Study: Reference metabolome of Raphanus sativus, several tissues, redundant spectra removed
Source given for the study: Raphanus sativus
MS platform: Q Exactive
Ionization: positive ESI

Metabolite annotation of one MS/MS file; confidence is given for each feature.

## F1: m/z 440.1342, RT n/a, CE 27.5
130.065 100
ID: Unknown.

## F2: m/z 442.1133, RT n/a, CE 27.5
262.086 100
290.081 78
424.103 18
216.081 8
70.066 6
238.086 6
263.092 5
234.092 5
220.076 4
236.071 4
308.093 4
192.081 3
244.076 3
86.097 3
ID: The ion is best explained as C22H20NO9+.
Assigned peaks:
m/z 70.066 C4H8N+
m/z 216.081 C16H10N+
m/z 234.092 C16H12NO+
m/z 238.086 C15H12NO2+
m/z 262.086 C17H12NO2+ (C5H8O7 lost)
m/z 290.081 C18H12NO3+ (C4H8O6 lost)
m/z 424.103 C22H18NO8+ (H2O lost)

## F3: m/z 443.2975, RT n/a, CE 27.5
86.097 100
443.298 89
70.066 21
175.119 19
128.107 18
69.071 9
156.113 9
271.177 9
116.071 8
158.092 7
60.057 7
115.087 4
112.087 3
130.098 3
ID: Ion C20H39N6O5+, likely [M+H]+ of C20H38N6O5; structure open.
Assigned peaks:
m/z 69.071 C5H9+
m/z 70.066 C4H8N+
m/z 86.097 C5H12N+
m/z 116.071 C5H10NO2+
m/z 128.107 C7H14NO+
m/z 156.113 C7H14N3O+
m/z 158.092 C6H12N3O2+
m/z 175.119 C6H15N4O2+
m/z 271.177 C12H23N4O3+ (C8H16N2O2 lost)
m/z 443.298 precursor
Ranked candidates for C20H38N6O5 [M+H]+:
Leupeptin acid, CC(=O)NC(CC(C)C)C(=O)NC(CC(C)C)C(=O)NC(CCCN=C(N)N)C(=O)O: 0.30
not listed: 0.70

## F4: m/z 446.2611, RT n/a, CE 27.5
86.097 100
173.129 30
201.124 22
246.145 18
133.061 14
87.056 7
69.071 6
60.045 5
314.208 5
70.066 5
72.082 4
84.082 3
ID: Ion C19H36N5O7+, likely [M+H]+ of C19H35N5O7; structure open.
Assigned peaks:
m/z 60.045 C2H6NO+
m/z 69.071 C5H9+
m/z 70.066 C4H8N+
m/z 72.082 C4H10N+
m/z 86.097 C5H12N+
m/z 87.056 C3H7N2O+
m/z 133.061 C4H9N2O3+
m/z 173.129 C8H17N2O2+
m/z 201.124 C9H17N2O3+
m/z 246.145 C10H20N3O4+
m/z 314.208 C15H28N3O4+ (C4H8N2O3 lost)

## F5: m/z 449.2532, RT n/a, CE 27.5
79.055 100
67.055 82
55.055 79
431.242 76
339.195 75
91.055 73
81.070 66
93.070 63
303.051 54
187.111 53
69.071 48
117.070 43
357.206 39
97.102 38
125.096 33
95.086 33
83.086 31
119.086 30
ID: Composition C25H37O7+; not identified further.
Assigned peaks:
m/z 55.055 C4H7+
m/z 67.055 C5H7+
m/z 69.071 C5H9+
m/z 79.055 C6H7+
m/z 81.070 C6H9+
m/z 83.086 C6H11+
m/z 91.055 C7H7+
m/z 93.070 C7H9+
m/z 95.086 C7H11+
m/z 97.102 C7H13+
m/z 117.070 C9H9+
m/z 119.086 C9H11+
m/z 125.096 C8H13O+
m/z 187.111 C13H15O+
m/z 339.195 C22H27O3+ (C3H10O4 lost)
m/z 357.206 C22H29O4+ (C3H8O3 lost)

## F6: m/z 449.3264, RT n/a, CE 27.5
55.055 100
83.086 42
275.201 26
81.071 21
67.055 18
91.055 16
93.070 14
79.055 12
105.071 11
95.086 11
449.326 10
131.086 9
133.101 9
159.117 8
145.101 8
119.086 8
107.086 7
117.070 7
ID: Composition C27H45O5+; not identified further.
Assigned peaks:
m/z 55.055 C4H7+
m/z 67.055 C5H7+
m/z 79.055 C6H7+
m/z 81.071 C6H9+
m/z 83.086 C6H11+
m/z 91.055 C7H7+
m/z 93.070 C7H9+
m/z 95.086 C7H11+
m/z 105.071 C8H9+
m/z 107.086 C8H11+
m/z 117.070 C9H9+
m/z 119.086 C9H11+
m/z 131.086 C10H11+
m/z 133.101 C10H13+
m/z 145.101 C11H13+
m/z 159.117 C12H15+
m/z 275.201 C18H27O2+ (C9H18O3 lost)
m/z 449.326 precursor

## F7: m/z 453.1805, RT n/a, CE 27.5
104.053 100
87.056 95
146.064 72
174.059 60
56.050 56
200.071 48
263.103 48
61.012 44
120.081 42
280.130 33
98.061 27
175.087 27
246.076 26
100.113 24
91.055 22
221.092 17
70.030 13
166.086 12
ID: Ion C20H29N4O6S+, likely [M+H]+ of C20H28N4O6S; structure open. Likely class: Polypeptides.
Assigned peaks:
m/z 56.050 C3H6N+
m/z 61.012 C2H5S+
m/z 70.030 C3H4NO+
m/z 87.056 C3H7N2O+
m/z 91.055 C7H7+
m/z 98.061 C5H8NO+
m/z 100.113 C6H14N+
m/z 104.053 C4H10NS+
m/z 120.081 C8H10N+
m/z 146.064 C6H12NOS+
m/z 166.086 C9H12NO2+
m/z 174.059 C7H12NO2S+
m/z 175.087 C10H11N2O+
m/z 221.092 C11H13N2O3+
m/z 263.103 C13H15N2O4+ (C7H14N2O2S lost)
m/z 280.130 C13H18N3O4+ (C7H11NO2S lost)
Ranked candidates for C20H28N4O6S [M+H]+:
CSCCC(NC(C)=O)C(=O)NC(CC(N)=O)C(=O)NC(Cc1ccccc1)C(=O)O (in silico): 0.23
not listed: 0.77

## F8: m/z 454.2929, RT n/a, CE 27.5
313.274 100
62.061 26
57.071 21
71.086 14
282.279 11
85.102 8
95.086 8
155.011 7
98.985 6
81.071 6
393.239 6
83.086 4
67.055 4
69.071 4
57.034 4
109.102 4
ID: lysophosphatidylethanolamine; LPE 16:0; C21H44NO7P; [M+H]+.
Assigned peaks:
m/z 57.071 C4H9+
m/z 62.061 C2H8NO+
m/z 67.055 C5H7+
m/z 71.086 C5H11+
m/z 81.071 C6H9+
m/z 83.086 C6H11+
m/z 85.102 C6H13+
m/z 95.086 C7H11+
m/z 98.985 H4O4P+
m/z 155.011 C3H8O5P+
m/z 282.279 C18H36NO+ (C3H9O6P lost)
m/z 313.274 C19H37O3+ (C2H8NO4P lost)

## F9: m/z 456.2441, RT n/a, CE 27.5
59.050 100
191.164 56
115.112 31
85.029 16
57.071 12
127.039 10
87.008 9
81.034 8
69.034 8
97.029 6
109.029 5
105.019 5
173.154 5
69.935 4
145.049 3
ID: Ion C19H38NO11+, likely [M+NH4]+ of C19H34O11; structure open. Likely class: Fatty Acyls.
Assigned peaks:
m/z 57.071 C4H9+
m/z 59.050 C3H7O+
m/z 69.034 C4H5O+
m/z 81.034 C5H5O+
m/z 85.029 C4H5O2+
m/z 87.008 C3H3O3+
m/z 97.029 C5H5O2+
m/z 105.019 C3H5O4+
m/z 109.029 C6H5O2+
m/z 115.112 C7H15O+
m/z 127.039 C6H7O3+
m/z 173.154 C10H21O2+
m/z 191.164 C10H23O3+

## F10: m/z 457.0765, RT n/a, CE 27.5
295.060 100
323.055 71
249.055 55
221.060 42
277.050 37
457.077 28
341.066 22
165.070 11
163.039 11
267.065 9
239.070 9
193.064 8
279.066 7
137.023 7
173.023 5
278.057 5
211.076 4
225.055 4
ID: Composition C22H17O11+; not identified further.
Assigned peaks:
m/z 137.023 C7H5O3+
m/z 163.039 C9H7O3+
m/z 165.070 C13H9+
m/z 193.064 C14H9O+
m/z 211.076 C14H11O2+
m/z 221.060 C15H9O2+
m/z 239.070 C15H11O3+
m/z 249.055 C16H9O3+
m/z 267.065 C16H11O4+ (C6H6O7 lost)
m/z 277.050 C17H9O4+ (C5H8O7 lost)
m/z 279.066 C17H11O4+ (C5H6O7 lost)
m/z 295.060 C17H11O5+ (C5H6O6 lost)
m/z 323.055 C18H11O6+ (C4H6O5 lost)
m/z 341.066 C18H13O7+ (C4H4O4 lost)
m/z 457.077 precursor

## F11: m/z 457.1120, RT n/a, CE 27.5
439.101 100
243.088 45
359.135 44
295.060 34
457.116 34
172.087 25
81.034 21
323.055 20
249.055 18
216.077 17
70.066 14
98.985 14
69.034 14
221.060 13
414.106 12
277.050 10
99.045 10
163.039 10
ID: [M+H]+ of C17H21N4O9P. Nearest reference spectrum flavin mononucleotide, Cc1cc2nc3c(=O)[nH]c(=O)nc-3n(CC(O)C(O)C(O)COP(=O)(O)O)c2cc1C; the fit is partial, so an isomer is as likely. Compound class: Flavin nucleotides.
Assigned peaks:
m/z 69.034 C4H5O+
m/z 70.066 C4H8N+
m/z 81.034 C5H5O+
m/z 98.985 H4O4P+
m/z 99.045 C5H7O2+
m/z 172.087 C10H10N3+
m/z 216.077 C11H10N3O2+
m/z 359.135 C17H19N4O5+ (H3PO4 lost)
m/z 439.101 C17H20N4O8P+ (H2O lost)
m/z 457.116 precursor

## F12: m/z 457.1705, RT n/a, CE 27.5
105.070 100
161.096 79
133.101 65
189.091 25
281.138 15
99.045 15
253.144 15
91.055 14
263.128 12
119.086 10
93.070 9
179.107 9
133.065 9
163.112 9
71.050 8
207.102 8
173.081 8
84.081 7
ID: Composition C21H29O11+; not identified further.
Assigned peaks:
m/z 71.050 C4H7O+
m/z 91.055 C7H7+
m/z 93.070 C7H9+
m/z 99.045 C5H7O2+
m/z 105.070 C8H9+
m/z 119.086 C9H11+
m/z 133.065 C9H9O+
m/z 133.101 C10H13+
m/z 161.096 C11H13O+
m/z 163.112 C11H15O+
m/z 173.081 C8H13O4+
m/z 179.107 C11H15O2+
m/z 189.091 C12H13O2+
m/z 207.102 C12H15O3+
m/z 253.144 C14H21O4+
m/z 263.128 C15H19O4+ (C6H10O7 lost)
m/z 281.138 C15H21O5+ (C6H8O6 lost)
